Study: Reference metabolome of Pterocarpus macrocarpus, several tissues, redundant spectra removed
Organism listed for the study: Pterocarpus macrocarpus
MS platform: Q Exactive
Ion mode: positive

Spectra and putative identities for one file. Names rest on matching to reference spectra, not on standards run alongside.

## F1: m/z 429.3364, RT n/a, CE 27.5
55.0551:16[C4H7+] 57.0708:13[C4H9+] 69.0707:49[C5H9+] 81.0707:18[C6H9+] 83.0862:25[C6H11+] 93.0706:11[C7H9+] 95.0861:18[C7H11+] 97.1018:14[C7H13+] 137.0598:14[C8H9O2+] 151.0755:22[C9H11O2+] 165.0547:11[C9H9O3+] 165.0912:12[C10H13O2+] 167.0706:100[C9H11O3+] 429.3366:13[precursor]
Annotation?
Composition C28H45O3+; not identified further. Class: Prenol lipids.

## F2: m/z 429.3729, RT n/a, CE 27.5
57.0708:16[C4H9+] 71.0864:12[C5H11+] 81.0706:7[C6H9+] 109.1015:5[C8H13+] 137.0963:9[C9H13O+] 149.0962:14[C10H13O+] 163.1119:22[C11H15O+] 165.0912:100[C10H13O2+] 175.1118:6[C12H15O+] 177.0912:14[C11H13O2+] 191.1069:10[C12H15O2+] 205.1228:10[C13H17O2+] 219.1381:6[C14H19O2+] 429.3730:45[precursor]
Which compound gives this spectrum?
Composition C29H49O2+; not identified further. Class: Prenol lipids.
Ranked candidates: Cc1c(C)c2c(c(C)c1O)C=CC(C)(CCCC(C)CCCC(C)CCCC(C)C)O2 as [M+H]+ (12%); Tocopherylquinone, CC1=C(C)C(=O)C(CCC(C)(O)CCCC(C)CCCC(C)CCCC(C)C)=C(C)C1=O as [M+H-H2O]+ (9%); Cc1c(C)c2c(c(C)c1O)CCC(C)(CCCC(C)CCCC(C)CCCC(C)(C)O)O2 as [M+H-H2O]+ (4%); 13-hydroxy-alpha-tocopherol, Cc1c(C)c2c(c(C)c1O)CCC(C)(CCCC(C)CCCC(C)CCCC(C)CO)O2 as [M+H-H2O]+ (3%); not listed (72%)

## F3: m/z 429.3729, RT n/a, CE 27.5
67.0551:25[C5H7+] 69.0707:38[C5H9+] 81.0706:66[C6H9+] 93.0705:46[C7H9+] 95.0862:100[C7H11+] 107.0860:59[C8H11+] 109.1017:57[C8H13+] 121.1015:51[C9H13+] 123.1172:26[C9H15+] 135.1171:29[C10H15+] 149.1327:60[C11H17+] 163.1484:49[C12H19+] 177.1640:51[C13H21+] 429.3730:54[precursor]
What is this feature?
Composition C29H49O2+; not identified further.

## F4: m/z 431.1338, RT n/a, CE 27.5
213.0911:6[C14H13O2+] 226.0623:4 237.0547:5[C15H9O3+] 253.0497:4[C15H9O4+] 254.0574:6 269.0807:100[C16H13O4+]
Best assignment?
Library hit: Ononin; C22H22O9; [M+H]+; c1cc(OC)ccc1-c1coc2cc(OC3OC(CO)C(O)C(O)C3O)ccc2c1=O. No standard was run, so an isomer is possible. Compound class: Isoflavonoids.

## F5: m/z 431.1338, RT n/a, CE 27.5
213.0912:6[C14H13O2+] 226.0623:3 237.0549:5[C15H9O3+] 253.0497:4[C15H9O4+] 254.0575:6 269.0809:100[C16H13O4+]
Annotation?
Level 2: Ononin | C22H22O9 | [M+H]+ | COc1ccc(-c2coc3cc(OC4OC(CO)C(O)C(O)C4O)ccc3c2=O)cc1 Regioisomers cannot be ruled out by MS2.

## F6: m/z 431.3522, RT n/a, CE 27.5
57.0708:23[C4H9+] 69.0706:9[C5H9+] 71.0864:17[C5H11+] 81.0706:11[C6H9+] 85.1018:8[C6H13+] 95.0861:11[C7H11+] 137.0599:19[C8H9O2+] 151.0755:39[C9H11O2+] 165.0548:10[C9H9O3+] 165.0913:12[C10H13O2+] 167.0705:100[C9H11O3+] 193.0866:9[C11H13O3+] 207.1017:13[C12H15O3+] 431.3524:37[precursor]
Which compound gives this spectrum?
Composition C28H47O3+; not identified further.

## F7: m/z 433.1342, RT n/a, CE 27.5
85.0291:6[C4H5O2+] 97.0289:4 99.0446:4 103.0395:4 127.0392:100[C6H7O3+] 145.0496:4
Best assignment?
Ion C18H25O12+, likely [M+H]+ of C18H24O12; structure open. Class: Saccharolipids.
Ranked candidates for C18H24O12 [M+H]+: Licoagroside B, Cc1occc(=O)c1OC1OC(COC(=O)CC(C)(O)CC(=O)O)C(O)C(O)C1O (30%); not listed (70%)

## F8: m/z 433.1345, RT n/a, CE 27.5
72.0816:3 85.0291:7[C4H5O2+] 97.0290:4 99.0446:4[C5H7O2+] 103.0395:4[C4H7O3+] 127.0393:100[C6H7O3+] 145.0499:3
Which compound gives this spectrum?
Ion C18H25O12+, likely [M+H]+ of C18H24O12; structure open. Class: Saccharolipids.
Ranked candidates for C18H24O12 [M+H]+: Licoagroside B, Cc1occc(=O)c1OC1OC(COC(=O)CC(C)(O)CC(=O)O)C(O)C(O)C1O (30%); not listed (70%)

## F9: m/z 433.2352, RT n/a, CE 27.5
67.0550:70[C5H7+] 79.0549:52[C6H7+] 81.0706:68[C6H9+] 91.0549:39[C7H7+] 93.0705:56[C7H9+] 95.0860:63[C7H11+] 98.9848:71[H4O4P+] 107.0857:35[C8H11+] 109.1014:32[C8H13+] 119.0860:25[C9H11+] 121.1014:40[C9H13+] 243.2115:35[C18H27+] 261.2212:43[C18H29O+] 335.2582:100[C21H35O3+ (H3PO4 lost)]
What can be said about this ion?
Ion C21H38O7P+, likely [M+H]+ of C21H37O7P; structure open. Class: Glycerophospholipids.

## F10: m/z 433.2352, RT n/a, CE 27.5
67.0551:49[C5H7+] 79.0549:33[C6H7+] 81.0706:66[C6H9+] 91.0548:16[C7H7+] 93.0705:37[C7H9+] 95.0861:48[C7H11+] 98.9847:80[H4O4P+] 107.0861:26[C8H11+] 109.1018:22[C8H13+] 121.1016:23[C9H13+] 135.1172:16[C10H15+] 173.0212:18[C3H10O6P+] 261.2212:48[C18H29O+] 335.2583:100[C21H35O3+ (H3PO4 lost)]
What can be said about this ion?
Ion C21H38O7P+, likely [M+H]+ of C21H37O7P; structure open. Class: Glycerophospholipids.

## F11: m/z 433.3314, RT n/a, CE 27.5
55.0552:29[C4H7+] 67.0551:23[C5H7+] 69.0707:42[C5H9+] 81.0706:47[C6H9+] 83.0861:20[C6H11+] 93.0703:15[C7H9+] 95.0862:43[C7H11+] 109.1014:21[C8H13+] 125.0601:29[C7H9O2+] 137.0598:16[C8H9O2+] 139.0391:38[C7H7O3+] 153.0548:29[C8H9O3+] 415.3210:100[C27H43O3+ (H2O lost)] 433.3323:63[precursor]
What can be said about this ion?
Composition C27H45O4+; not identified further.

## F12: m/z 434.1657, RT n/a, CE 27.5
69.0344:36[C4H5O+] 81.0342:30[C5H5O+] 85.0291:100[C4H5O2+] 87.0083:31[C3H3O3+] 97.0290:29[C5H5O2+] 105.0187:37[C3H5O4+] 109.0289:34[C6H5O2+] 124.0398:23 127.0393:60[C6H7O3+] 145.0499:27[C6H9O4+] 151.0755:46[C9H11O2+] 193.0861:31[C11H13O3+] 272.0632:39 277.1067:24
Annotation?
Composition C18H28NO11+; not identified further.

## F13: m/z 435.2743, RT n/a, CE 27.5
55.0551:17[C4H7+] 67.0550:31[C5H7+] 69.0707:18[C5H9+] 81.0706:33[C6H9+] 91.0549:31[C7H7+] 93.0708:19[C7H9+] 95.0861:34[C7H11+] 97.1016:18[C7H13+] 105.0706:24[C8H9+] 109.1016:18[C8H13+] 119.0497:26[C8H7O+] 119.0858:18[C9H11+] 147.0443:100[C9H7O2+] 165.0548:16[C9H9O3+]
Best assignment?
Ion C25H39O6+, likely [M+H]+ of C25H38O6; structure open.

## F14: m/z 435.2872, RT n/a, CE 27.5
57.0344:5[C3H5O+] 57.0708:6[C4H9+] 71.0863:5[C5H11+] 81.0707:4 95.0862:4[C7H11+] 113.0002:100[CH6O4P+] 169.0262:98[C4H10O5P+]
What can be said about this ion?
Ion C22H44O6P+, likely [M+H]+ of C22H43O6P; structure open.
Ranked candidates for C22H43O6P [M+H]+: CCCCCCCCC=CCCCCCCC=COCC(O)COP(=O)(O)OC (in silico) (15%); not listed (85%)

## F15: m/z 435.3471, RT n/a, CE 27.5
55.0551:18[C4H7+] 67.0551:25[C5H7+] 69.0708:34[C5H9+] 79.0549:15[C6H7+] 81.0706:27[C6H9+] 83.0863:20[C6H11+] 95.0861:22[C7H11+] 109.0652:15[C7H9O+] 135.0443:67[C8H7O2+] 137.0599:17[C8H9O2+] 149.0599:15[C9H9O2+] 153.0547:17[C8H9O3+] 399.3262:37[C27H43O2+ (2 H2O lost)] 417.3367:100[C27H45O3+ (H2O lost)]
Annotation?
Composition C27H47O4+; not identified further.

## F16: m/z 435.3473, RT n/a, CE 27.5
99.0446:4[C5H7O2+] 125.0600:11[C7H9O2+] 141.0547:6[C7H9O3+] 153.0548:100[C8H9O3+] 417.3368:10[C27H45O3+ (H2O lost)] 435.3476:24[precursor]
Annotation?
Composition C27H47O4+; not identified further.

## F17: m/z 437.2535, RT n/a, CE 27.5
67.0551:100[C5H7+] 79.0550:56[C6H7+] 81.0706:70[C6H9+] 91.0549:60[C7H7+] 93.0705:65[C7H9+] 95.0861:57[C7H11+] 105.0704:62[C8H9+] 107.0860:54[C8H11+] 109.1017:58[C8H13+] 119.0858:50[C9H11+] 133.1013:39[C10H13+] 145.1014:39[C11H13+] 227.1278:49[C12H19O4+] 275.2009:76[C18H27O2+]
Identity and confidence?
Composition C24H37O7+; not identified further.

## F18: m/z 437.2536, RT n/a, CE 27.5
67.0551:59[C5H7+] 69.0707:36[C5H9+] 79.0550:43[C6H7+] 81.0342:38[C5H5O+] 81.0706:79[C6H9+] 91.0549:67[C7H7+] 93.0705:53[C7H9+] 95.0861:52[C7H11+] 97.0654:31[C6H9O+] 105.0704:92[C8H9+] 119.0859:58[C9H11+] 131.0858:35[C10H11+] 133.1013:62[C10H13+] 275.2007:100[C18H27O2+]
Which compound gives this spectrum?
Composition C24H37O7+; not identified further.

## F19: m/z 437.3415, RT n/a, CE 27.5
67.0551:20[C5H7+] 69.0707:31[C5H9+] 81.0707:27[C6H9+] 93.0705:21[C7H9+] 95.0862:29[C7H11+] 105.0704:14[C8H9+] 107.0860:24[C8H11+] 109.1016:32[C8H13+] 119.0858:16[C9H11+] 121.1015:24[C9H13+] 145.1011:12[C11H13+] 327.2321:32[C22H31O2+] 419.3308:14[C30H43O+ (H2O lost)] 437.3420:100[precursor]
Best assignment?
Composition C30H45O2+; not identified further.

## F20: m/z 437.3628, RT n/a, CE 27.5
55.0551:25[C4H7+] 57.0708:39[C4H9+] 69.0707:57[C5H9+] 71.0863:26[C5H11+] 81.0707:18[C6H9+] 83.0862:37[C6H11+] 95.0862:25[C7H11+] 97.1018:32[C7H13+] 99.0446:27[C5H7O2+] 111.0446:19[C6H7O2+] 111.1175:19[C8H15+] 153.0546:19[C8H9O3+] 347.2946:100[C23H39O2+ (C4H10O2 lost)] 419.3526:44[C27H47O3+ (H2O lost)]
What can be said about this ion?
Composition C27H49O4+; not identified further.
